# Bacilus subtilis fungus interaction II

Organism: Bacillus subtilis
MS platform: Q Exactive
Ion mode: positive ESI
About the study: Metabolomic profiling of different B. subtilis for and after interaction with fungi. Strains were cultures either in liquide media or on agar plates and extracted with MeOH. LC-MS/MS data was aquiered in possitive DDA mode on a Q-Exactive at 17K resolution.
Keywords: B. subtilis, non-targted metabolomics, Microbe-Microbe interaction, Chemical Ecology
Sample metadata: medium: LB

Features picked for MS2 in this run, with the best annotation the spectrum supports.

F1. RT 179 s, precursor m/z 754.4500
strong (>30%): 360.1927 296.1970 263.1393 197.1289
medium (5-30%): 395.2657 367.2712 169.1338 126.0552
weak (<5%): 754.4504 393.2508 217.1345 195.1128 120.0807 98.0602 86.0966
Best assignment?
The ion is C39H60N7O8+.
Annotated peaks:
  86.0966 C5H12N+
  98.0602 C5H8NO+
  126.0552 C6H8NO2+
  169.1338 C9H17N2O+
  197.1289 C10H17N2O2+
  263.1393 C14H19N2O3+
  296.1970 C15H26N3O3+
  754.4504 precursor

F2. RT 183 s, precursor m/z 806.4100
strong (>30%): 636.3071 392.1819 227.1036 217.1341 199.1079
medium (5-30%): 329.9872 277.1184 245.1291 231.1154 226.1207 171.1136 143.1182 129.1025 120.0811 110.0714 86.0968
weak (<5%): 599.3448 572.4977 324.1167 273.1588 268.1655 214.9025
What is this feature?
Likely formula C41H55N7O10 ([M+H]+, ion C41H56N7O10+). Likely class: Carboxylic acids and derivatives.
Annotated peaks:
  86.0968 C5H12N+
  110.0714 C5H8N3+
  120.0811 C8H10N+
  129.1025 C6H13N2O+
  143.1182 C7H15N2O+
  171.1136 C8H15N2O2+
  199.1079 C9H15N2O3+
  217.1341 C13H17N2O+
  245.1291 C14H17N2O2+
  268.1655 C13H22N3O3+
  277.1184 C14H17N2O4+
  599.3448 C32H47N4O7+

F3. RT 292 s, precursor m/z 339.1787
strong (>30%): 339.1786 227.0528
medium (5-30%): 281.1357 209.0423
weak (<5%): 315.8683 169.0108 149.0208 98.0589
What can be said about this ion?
Likely formula C16H28O6 ([M+Na]+, ion C16H28NaO6+).
Annotated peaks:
  149.0208 C6H6NaO3+
  169.0108 C5H6NaO5+
  209.0423 C8H10NaO5+
  227.0528 C8H12NaO6+
  281.1357 C13H22NaO5+ loss of C3H6O
  339.1786 precursor

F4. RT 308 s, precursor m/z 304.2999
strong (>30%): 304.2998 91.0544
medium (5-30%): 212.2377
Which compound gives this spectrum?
The ion is C21H38N+. Likely class: Benzene and substituted derivatives.
Annotated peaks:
  91.0544 C7H7+
  212.2377 C14H30N+ loss of C7H8
  304.2998 precursor

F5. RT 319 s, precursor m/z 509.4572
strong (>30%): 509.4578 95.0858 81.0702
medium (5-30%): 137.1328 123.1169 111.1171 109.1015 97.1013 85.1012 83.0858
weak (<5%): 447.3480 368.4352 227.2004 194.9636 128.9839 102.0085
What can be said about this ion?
Tentative composition C32H61O4+. Possibly formed in the source.
Annotated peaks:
  81.0702 C6H9+
  83.0858 C6H11+
  85.1012 C6H13+
  95.0858 C7H11+
  97.1013 C7H13+
  109.1015 C8H13+
  111.1171 C8H15+
  123.1169 C9H15+
  137.1328 C10H17+
  227.2004 C14H27O2+
  509.4578 precursor

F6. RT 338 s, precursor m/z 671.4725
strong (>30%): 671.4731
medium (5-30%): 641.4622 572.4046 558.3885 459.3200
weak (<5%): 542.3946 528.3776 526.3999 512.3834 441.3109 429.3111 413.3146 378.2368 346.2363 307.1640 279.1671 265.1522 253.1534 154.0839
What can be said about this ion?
The ion is C36H64N4NaO6+. This ion alone may not settle the call.
Annotated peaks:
  346.2363 C19H33NNaO3+
  378.2368 C18H33N3NaO4+
  528.3776 C29H51N3NaO4+
  558.3885 C30H53N3NaO5+
  641.4622 C35H62N4NaO5+ loss of CH2O
  671.4731 precursor

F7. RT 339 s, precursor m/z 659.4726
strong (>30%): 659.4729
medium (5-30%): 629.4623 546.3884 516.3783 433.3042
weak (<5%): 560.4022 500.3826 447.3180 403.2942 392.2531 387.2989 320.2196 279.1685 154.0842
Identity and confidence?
Likely formula C35H64N4O6 ([M+Na]+, ion C35H64N4NaO6+).
Annotated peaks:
  154.0842 C6H13NNaO2+
  279.1685 C13H24N2NaO3+
  500.3826 C28H51N3NaO3+
  546.3884 C29H53N3NaO5+
  560.4022 C30H55N3NaO5+ loss of C5H9NO
  629.4623 C34H62N4NaO5+ loss of CH2O
  659.4729 precursor

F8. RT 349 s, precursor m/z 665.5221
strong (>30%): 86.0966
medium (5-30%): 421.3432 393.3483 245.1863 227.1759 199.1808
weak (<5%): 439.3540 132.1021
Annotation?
Likely formula C37H68N4O6 ([M+H]+, ion C37H69N4O6+).
Annotated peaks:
  86.0966 C5H12N+
  132.1021 C6H14NO2+
  199.1808 C11H23N2O+
  227.1759 C12H23N2O2+
  245.1863 C12H25N2O3+
  393.3483 C24H45N2O2+
  421.3432 C25H45N2O3+

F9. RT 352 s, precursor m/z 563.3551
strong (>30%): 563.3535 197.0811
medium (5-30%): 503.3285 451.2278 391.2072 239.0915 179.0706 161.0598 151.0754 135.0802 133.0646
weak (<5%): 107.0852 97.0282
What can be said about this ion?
Not annotated.

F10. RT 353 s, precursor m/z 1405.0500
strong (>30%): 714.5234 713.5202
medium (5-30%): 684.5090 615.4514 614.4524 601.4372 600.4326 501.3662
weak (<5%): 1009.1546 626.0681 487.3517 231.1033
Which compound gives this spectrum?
Unknown.

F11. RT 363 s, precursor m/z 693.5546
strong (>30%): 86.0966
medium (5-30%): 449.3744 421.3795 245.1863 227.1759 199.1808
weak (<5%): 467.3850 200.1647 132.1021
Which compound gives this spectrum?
Likely formula C39H72N4O6 ([M+H]+, ion C39H73N4O6+). Likely class: Peptidomimetics.
Annotated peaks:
  86.0966 C5H12N+
  199.1808 C11H23N2O+
  227.1759 C12H23N2O2+
  245.1863 C12H25N2O3+
  421.3795 C26H49N2O2+
  449.3744 C27H49N2O3+
